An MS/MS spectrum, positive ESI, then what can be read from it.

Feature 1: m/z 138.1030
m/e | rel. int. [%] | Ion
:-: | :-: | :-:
56.0498 | 69.5 | C3H6N+ (C4H6N2 lost)
68.0496 | 4.8 | C4H6N+ (C3H6N2 lost)
69.0448 | 6.2 | C3H5N2+ (C4H7N lost)
70.0653 | 7.3 | C4H8N+ (C3H4N2 lost)
80.0496 | 5.4 | C5H6N+ (C2H6N2 lost)
82.0652 | 4.9 | C5H8N+ (C2H4N2 lost)
83.0605 | 6.5 | C4H7N2+ (C3H5N lost)
95.0605 | 17.1 | C5H7N2+ (C2H5N lost)
96.0558 | 11.5 | C4H6N3+ (C3H6 lost)
97.0399 | 10.3 | 
97.0762 | 28.8 | C5H9N2+ (C2H3N lost)
111.0555 | 5.5 | 
121.0762 | 13.9 | C7H9N2+ (NH3 lost)
138.1028 | 100.0 | precursor
Interpretation: Ion formula C7H12N3+; adduct and structure open. (p = 1.00). Eluted at 9.3 min.

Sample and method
Organism: Mus musculus
MS platform: Q Exactive
Project: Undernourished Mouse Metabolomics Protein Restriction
